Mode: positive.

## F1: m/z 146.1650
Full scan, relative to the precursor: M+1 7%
peaks = [(72.0807, 100, "C4H10N+ (*CCCCN)"), (112.1119, 18), (129.1383, 10, "C7H17N2+ loss of NH3"), (146.1649, 8, "precursor"), (84.0807, 8), (58.0650, 8, "C3H8N+ loss of C4H12N2"), (75.0916, 4, "C3H11N2+ loss of C4H9N")]
Result: C7H19N3, seen as [M+H]+. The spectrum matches spermidine, C(CCN)NCCCCN (MSI level 2). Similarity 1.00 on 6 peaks. RT = 12.4 min Collision energy 50.

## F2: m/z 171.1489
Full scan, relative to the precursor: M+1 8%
peaks = [(46.0651, 100, "C2H8N+"), (72.0444, 93, "C3H6NO+ loss of C6H13N"), (171.1499, 48, "precursor"), (89.0712, 43, "C3H9N2O+ loss of C6H10"), (55.0542, 41, "C4H7+")]
Result: Likely formula C9H18N2O ([M+H]+, ion C9H19N2O+). (p = 0.99). RT = 12.4 min Collision energy 50.
Candidates for C9H18N2O [M+H]+, with the chance of each: 3-Cyclohexyl-1,1-dimethylurea, CN(C)C(=O)NC1CCCCC1: 31%; something else: 69%

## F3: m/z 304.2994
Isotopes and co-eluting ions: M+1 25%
peaks = [(91.0541, 100, "C7H7+"), (304.2992, 72, "precursor"), (58.0650, 42, "C3H8N+"), (212.2373, 23, "C14H30N+ loss of C7H8"), (94.8630, 3), (165.1244, 3)]
Result: The ion is C21H38N+. (p = 1.00). RT = 12.4 min Collision energy 50.

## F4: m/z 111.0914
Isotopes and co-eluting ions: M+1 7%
peaks = [(111.0916, 100, "precursor"), (70.0651, 20, "C4H8N+ loss of C2H3N"), (42.0340, 1, "C2H4N+ loss of C4H7N"), (43.0541, 1, "C3H7+ loss of C3H4N2"), (97.0305, 1)]
Result: The ion is C6H11N2+. (p = 0.99). RT = 12.4 min Collision energy 50.

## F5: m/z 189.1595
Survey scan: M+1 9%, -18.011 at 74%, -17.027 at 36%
peaks = [(84.0807, 100, "C5H10N+"), (60.0808, 40, "C3H10N+"), (130.0863, 30, "C6H12NO2+ loss of C3H9N"), (189.1608, 14, "precursor")]
Result: The ion is C9H21N2O2+. (p = 1.00). RT = 12.4 min Collision energy 50.

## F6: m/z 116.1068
peaks = [(70.0651, 100, "C4H8N+ loss of C2H6O"), (72.0809, 20, "C4H10N+ loss of C2H4O"), (98.0966, 18, "C6H12N+ loss of H2O"), (116.1071, 12, "precursor"), (73.0842, 9)]
Result: The ion is C6H14NO+. (p = 1.00). RT = 12.4 min Collision energy 50.

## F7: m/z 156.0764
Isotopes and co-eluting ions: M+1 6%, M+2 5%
peaks = [(110.0711, 100, "C5H8N3+ histidine immonium"), (113.1072, 11), (95.0602, 11, "C5H7N2+ loss of CH3NO2"), (156.0763, 10, "precursor"), (93.0452, 7, "C5H5N2+ loss of CH5NO2")]
Result: Best structure, with high confidence: histidine, NC(Cc1c[nH]cn1)C(=O)O (C6H9N3O2, [M+H]+). (p = 0.92). RT = 12.4 min Collision energy 50.
Candidates for C6H9N3O2 [M+H]+, with the chance of each: histidine, NC(Cc1c[nH]cn1)C(=O)O: 92%; something else: 8%

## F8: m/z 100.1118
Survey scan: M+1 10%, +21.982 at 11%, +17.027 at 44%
peaks = [(100.1119, 100, "precursor"), (55.0543, 16, "C4H7+ loss of C2H7N"), (83.0855, 9, "C6H11+ loss of NH3"), (61.9860, 7)]
Result: The ion is C6H14N+. (p = 1.00). RT = 12.4 min Collision energy 50.

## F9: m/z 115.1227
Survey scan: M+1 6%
peaks = [(72.0807, 100, "C4H10N+ loss of C2H5N"), (55.0541, 27, "C4H7+ loss of C2H8N2"), (115.1233, 12, "precursor"), (70.0652, 9, "C4H8N+ loss of C2H7N"), (44.0496, 4, "C2H6N+ loss of C4H9N"), (98.0964, 4), (60.9107, 3)]
Result: Likely formula C6H14N2 ([M+H]+, ion C6H15N2+). (p = 0.74). RT = 12.4 min Collision energy 50.
Candidates for C6H14N2 [M+H]+, with the chance of each: 2,4,5-trimethylimidazolidine, CC1NC(C)C(C)N1: 5%; 2-methyl-1,3-diazepane, CC1NCCCCN1: 4%; N'-ethenylbutane-1,4-diamine, C=CNCCCCN: 4%; 2-(aziridin-1-yl)-2-methylpropan-1-amine, CC(C)(CN)N1CC1: 3%; something else: 84%

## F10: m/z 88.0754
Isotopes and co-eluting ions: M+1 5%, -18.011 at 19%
peaks = [(88.0756, 100, "precursor"), (70.0650, 89, "C4H8N+ loss of H2O"), (43.0179, 35, "C2H3O+ loss of C2H7N"), (71.0492, 12, "C4H7O+ loss of NH3")]
Result: Likely formula C4H9NO ([M+H]+, ion C4H10NO+). (p = 0.95). RT = 12.4 min Collision energy 50.
Candidates for C4H9NO [M+H]+, with the chance of each: 3-aminobutan-2-one, CC(=O)C(C)N: 23%; 4-iminobutan-2-ol, CC(O)CC=N: 3%; something else: 74%

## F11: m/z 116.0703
peaks = [(70.0650, 100, "C4H8N+ pyrrolinium (proline/pyrrolidine immonium)"), (116.0708, 36, "precursor"), (72.0807, 29, "C4H10N+ loss of CO2"), (98.0965, 19), (73.0841, 11)]
Result: Best structure, with high confidence: Proline, O=C(O)C1CCCN1 (C5H9NO2, [M+H]+). (p = 0.94). RT = 12.4 min Collision energy 50.
Candidates for C5H9NO2 [M+H]+, with the chance of each: Proline, O=C(O)C1CCCN1: 94%; something else: 6%

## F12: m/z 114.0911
peaks = [(44.0494, 100, "C2H6N+ loss of C4H6O"), (114.0910, 24, "precursor"), (72.0807, 23, "C4H10N+ loss of C2H2O"), (58.0652, 7, "C3H8N+ loss of C3H4O"), (86.0597, 6, "C4H8NO+ loss of C2H4"), (86.0714, 6), (42.0530, 6), (43.0177, 6, "C2H3O+ loss of C4H9N"), (70.0650, 5, "C4H8N+ loss of C2H4O")]
Result: The ion is C6H12NO+. (p = 0.97). RT = 12.4 min Collision energy 50.

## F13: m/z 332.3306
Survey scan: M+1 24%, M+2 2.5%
peaks = [(91.0541, 100, "C7H7+"), (332.3310, 91, "precursor"), (58.0650, 45, "C3H8N+"), (240.2681, 27, "C16H34N+ loss of C7H8"), (284.6971, 2)]
Result: [M]+ of C23H42N: Benzyl-dimethyl-tetradecylammonium, CCCCCCCCCCCCCC[N+](C)(C)Cc1ccccc1, or an isomer much like it. Likely class: Benzene and substituted derivatives. (p = 0.97). RT = 12.5 min Collision energy 50.
Candidates for C23H42N [M]+, with the chance of each: Benzyl-dimethyl-tetradecylammonium, CCCCCCCCCCCCCC[N+](C)(C)Cc1ccccc1: 97%; something else: 3%

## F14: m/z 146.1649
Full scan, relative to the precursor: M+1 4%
peaks = [(72.0807, 100, "C4H10N+ (*CCCCN)"), (112.1117, 17), (129.1390, 10, "C7H17N2+ loss of NH3"), (84.0808, 10), (58.0652, 9, "C3H8N+ loss of C4H12N2")]
Result: Level 2: spermidine | C7H19N3 | [M+H]+ | NCCCCNCCCN. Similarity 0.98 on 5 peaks. RT = 12.5 min Collision energy 50.

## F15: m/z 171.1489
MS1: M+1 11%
peaks = [(72.0445, 100, "C3H6NO+ loss of C6H13N"), (46.0652, 80, "C2H8N+"), (89.0709, 65, "C3H9N2O+ loss of C6H10"), (55.0545, 37, "C4H7+"), (171.1492, 26, "precursor"), (51.9188, 25)]
Result: Best structure, with high confidence: 3-Cyclohexyl-1,1-dimethylurea, CN(C)C(=O)NC1CCCCC1 (C9H18N2O, [M+H]+). (p = 0.91). RT = 12.5 min Collision energy 50.
Candidates for C9H18N2O [M+H]+, with the chance of each: 3-Cyclohexyl-1,1-dimethylurea, CN(C)C(=O)NC1CCCCC1: 91%; something else: 9%

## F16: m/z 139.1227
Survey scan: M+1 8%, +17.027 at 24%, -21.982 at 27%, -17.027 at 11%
peaks = [(139.1228, 100, "precursor"), (98.0965, 8, "C6H12N+ loss of C2H3N"), (92.1102, 8), (111.0919, 7, "C6H11N2+ loss of C2H4"), (70.0651, 4, "C4H8N+ loss of C4H7N")]
Result: The ion is C8H15N2+. (p = 0.99). RT = 12.5 min Collision energy 50.

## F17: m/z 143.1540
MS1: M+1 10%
peaks = [(100.1116, 100, "C6H14N+ loss of C2H5N"), (72.0807, 69, "C4H10N+ loss of C4H9N"), (55.0540, 17, "C4H7+ loss of C4H12N2"), (59.9041, 16)]
Result: The ion is C8H19N2+. (p = 1.00). RT = 12.5 min Collision energy 50.

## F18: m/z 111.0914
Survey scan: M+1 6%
peaks = [(111.0915, 100, "precursor"), (70.0650, 22, "C4H8N+ loss of C2H3N"), (42.0338, 2, "C2H4N+ loss of C4H7N"), (43.0542, 1, "C3H7+ loss of C3H4N2"), (83.0605, 1, "C4H7N2+ loss of C2H4")]
Result: The ion is C6H11N2+. (p = 0.99). RT = 12.5 min Collision energy 50.

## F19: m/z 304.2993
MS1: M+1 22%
peaks = [(91.0541, 100, "C7H7+"), (304.2997, 46, "precursor"), (58.0651, 31, "C3H8N+"), (212.2374, 20, "C14H30N+ loss of C7H8"), (208.8835, 4), (241.9244, 3), (293.0222, 2), (72.0598, 2)]
Result: The ion is C21H38N+. (p = 1.00). RT = 12.5 min Collision energy 50.

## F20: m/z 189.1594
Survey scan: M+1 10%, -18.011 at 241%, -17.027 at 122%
peaks = [(84.0808, 100, "C5H10N+"), (60.9790, 46), (153.1369, 45), (60.0808, 44, "C3H10N+"), (145.0335, 44)]
Result: The ion is C9H21N2O2+. (p = 0.99). RT = 12.5 min Collision energy 50.

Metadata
Organism: Homo sapiens (uninfected)
MS platform: Thermo Orbitrap Exploris 240
Health: uninfected
Material: red blood cells
Dose: 41 µM
Time: 8 h
This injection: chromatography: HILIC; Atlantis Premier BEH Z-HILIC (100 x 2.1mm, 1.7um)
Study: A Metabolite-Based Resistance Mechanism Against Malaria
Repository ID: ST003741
